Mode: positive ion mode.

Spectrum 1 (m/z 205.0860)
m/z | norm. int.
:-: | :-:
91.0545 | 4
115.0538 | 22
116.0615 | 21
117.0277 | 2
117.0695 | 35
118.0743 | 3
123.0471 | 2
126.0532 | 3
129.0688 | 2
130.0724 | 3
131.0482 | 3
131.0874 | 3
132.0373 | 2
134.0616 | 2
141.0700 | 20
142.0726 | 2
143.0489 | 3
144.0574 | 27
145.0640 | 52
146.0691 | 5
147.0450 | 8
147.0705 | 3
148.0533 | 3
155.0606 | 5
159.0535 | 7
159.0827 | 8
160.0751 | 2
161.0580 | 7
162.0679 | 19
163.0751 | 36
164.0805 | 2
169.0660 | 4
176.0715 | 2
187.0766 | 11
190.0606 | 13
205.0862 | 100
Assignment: The ion is C12H13O3+. Confidence 1.00. RT = 3.9 min

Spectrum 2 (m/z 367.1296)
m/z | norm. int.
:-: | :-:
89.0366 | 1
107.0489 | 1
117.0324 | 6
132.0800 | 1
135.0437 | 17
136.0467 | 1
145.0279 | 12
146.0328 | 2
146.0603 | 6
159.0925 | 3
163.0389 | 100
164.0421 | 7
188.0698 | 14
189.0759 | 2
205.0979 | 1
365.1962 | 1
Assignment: [M+H]+, C20H18N2O5, c1(O)cc(C=CC(=O)NC(Cc2c[nH]c3ccccc23)C(=O)O)ccc1O, N-Caffeoyltryptophan [level 2]. RT = 4.5 min

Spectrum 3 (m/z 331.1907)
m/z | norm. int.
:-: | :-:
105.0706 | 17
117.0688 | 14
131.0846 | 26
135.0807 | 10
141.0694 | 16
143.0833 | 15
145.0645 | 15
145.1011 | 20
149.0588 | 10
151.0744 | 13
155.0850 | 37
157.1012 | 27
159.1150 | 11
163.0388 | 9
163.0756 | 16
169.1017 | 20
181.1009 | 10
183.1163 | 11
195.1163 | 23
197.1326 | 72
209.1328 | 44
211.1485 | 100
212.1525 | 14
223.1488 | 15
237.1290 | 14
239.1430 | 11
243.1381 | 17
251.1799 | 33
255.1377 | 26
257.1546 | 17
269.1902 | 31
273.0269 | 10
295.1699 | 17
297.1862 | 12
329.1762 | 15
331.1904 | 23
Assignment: The ion is C20H27O4+. Confidence 0.98. RT = 4.6 min

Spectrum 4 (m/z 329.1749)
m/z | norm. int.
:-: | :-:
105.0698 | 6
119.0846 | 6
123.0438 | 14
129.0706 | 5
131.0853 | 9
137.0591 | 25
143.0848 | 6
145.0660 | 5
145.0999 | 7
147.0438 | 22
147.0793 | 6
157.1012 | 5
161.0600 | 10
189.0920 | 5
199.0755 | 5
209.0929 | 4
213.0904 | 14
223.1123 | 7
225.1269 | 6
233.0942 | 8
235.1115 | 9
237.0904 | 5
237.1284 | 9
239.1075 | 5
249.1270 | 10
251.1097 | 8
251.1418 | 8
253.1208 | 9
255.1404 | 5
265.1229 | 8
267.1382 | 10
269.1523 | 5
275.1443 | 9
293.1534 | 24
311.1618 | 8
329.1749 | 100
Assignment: The ion is C20H25O4+. Confidence 0.99. RT = 4.4 min

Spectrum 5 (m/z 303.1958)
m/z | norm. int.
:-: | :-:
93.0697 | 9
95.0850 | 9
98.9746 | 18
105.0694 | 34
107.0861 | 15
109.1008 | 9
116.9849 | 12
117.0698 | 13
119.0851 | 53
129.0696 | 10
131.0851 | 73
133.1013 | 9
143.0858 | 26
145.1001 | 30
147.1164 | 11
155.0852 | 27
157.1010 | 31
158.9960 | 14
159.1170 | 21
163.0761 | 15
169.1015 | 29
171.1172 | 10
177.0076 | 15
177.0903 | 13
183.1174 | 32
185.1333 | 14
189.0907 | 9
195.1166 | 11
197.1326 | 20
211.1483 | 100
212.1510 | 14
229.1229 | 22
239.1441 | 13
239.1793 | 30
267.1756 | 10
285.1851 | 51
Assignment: The ion is C19H27O3+. Confidence 1.00. RT = 3.8 min

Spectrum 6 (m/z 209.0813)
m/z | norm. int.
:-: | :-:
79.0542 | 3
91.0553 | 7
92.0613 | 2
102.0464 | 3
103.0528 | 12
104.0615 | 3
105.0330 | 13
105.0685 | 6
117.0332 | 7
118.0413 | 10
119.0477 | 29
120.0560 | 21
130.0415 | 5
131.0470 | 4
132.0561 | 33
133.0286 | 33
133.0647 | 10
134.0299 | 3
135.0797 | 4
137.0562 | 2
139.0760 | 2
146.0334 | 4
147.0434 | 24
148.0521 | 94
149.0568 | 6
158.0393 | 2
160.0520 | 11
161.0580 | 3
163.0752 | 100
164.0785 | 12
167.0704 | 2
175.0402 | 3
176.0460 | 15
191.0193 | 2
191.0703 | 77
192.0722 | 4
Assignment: Level 2: 3,4-Dimethoxycinnamic acid | C11H12O4 | [M+H]+ | COc1ccc(C=CC(=O)O)cc1OC. RT = 4.3 min

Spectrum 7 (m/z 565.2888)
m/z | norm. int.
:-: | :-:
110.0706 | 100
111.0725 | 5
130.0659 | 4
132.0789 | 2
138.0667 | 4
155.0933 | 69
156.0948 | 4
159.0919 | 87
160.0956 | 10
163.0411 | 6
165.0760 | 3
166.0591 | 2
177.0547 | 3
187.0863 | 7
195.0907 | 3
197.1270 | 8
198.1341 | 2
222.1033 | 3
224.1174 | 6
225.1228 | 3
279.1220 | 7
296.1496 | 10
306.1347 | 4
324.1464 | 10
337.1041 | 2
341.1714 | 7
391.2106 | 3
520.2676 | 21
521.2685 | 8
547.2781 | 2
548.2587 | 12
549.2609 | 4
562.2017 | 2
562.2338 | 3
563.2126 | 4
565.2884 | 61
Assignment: Likely formula C28H36N8O5 ([M+H]+, ion C28H37N8O5+). Confidence 1.00. RT = 3.8 min.
Ranked candidates for C28H36N8O5 [M+H]+: CC(C)CC(NC(=O)C1CCC(=O)N1)C(=O)NC(Cc1c[nH]c2ccccc12)C(=O)NC(Cc1cnc[nH]1)C(N)=O (in silico) (0.12) | CCC(C)C(NC(=O)C1CCC(=O)N1)C(=O)NC(Cc1c[nH]c2ccccc12)C(=O)NC(Cc1cnc[nH]1)C(N)=O (in silico) (0.06) | something else (0.82)

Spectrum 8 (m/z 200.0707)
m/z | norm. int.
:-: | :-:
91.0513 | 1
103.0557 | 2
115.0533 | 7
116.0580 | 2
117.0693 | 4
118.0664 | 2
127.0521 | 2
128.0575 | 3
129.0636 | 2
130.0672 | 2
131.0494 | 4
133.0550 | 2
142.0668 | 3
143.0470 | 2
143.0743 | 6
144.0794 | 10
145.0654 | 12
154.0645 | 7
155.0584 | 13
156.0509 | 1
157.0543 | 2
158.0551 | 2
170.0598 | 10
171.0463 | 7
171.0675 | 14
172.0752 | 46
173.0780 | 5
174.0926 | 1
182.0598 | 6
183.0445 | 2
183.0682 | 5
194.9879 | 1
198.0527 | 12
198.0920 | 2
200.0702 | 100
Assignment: Likely formula C12H9NO2 ([M+H]+, ion C12H10NO2+). Confidence 0.96. RT = 4.5 min.
Ranked candidates for C12H9NO2 [M+H]+: Indophenol, O=C1C=CC(=Nc2ccc(O)cc2)C=C1 (0.25) | 10H-phenoxazin-2-ol, Oc1ccc2c(c1)Nc1ccccc1O2 (0.03) | something else (0.72)

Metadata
Source given for the study: food metagenome
Acquired on: maXis
Preparation in this study: Standard ethanol extraction; C18 reversed-phase UHPLC; Bruker maXis Impact QTOF, positive polarity data-dependent LC-MS/MS.
Extract: ethanol
Material: Copper Moon Kenyan coffee beans raw
Method: dilution 1x
Project: GFOP - Food - Plate16 fruit/veg
Keywords: Global FoodOmics, GFOP, food, fruit, vegetable, metabolome
Accession: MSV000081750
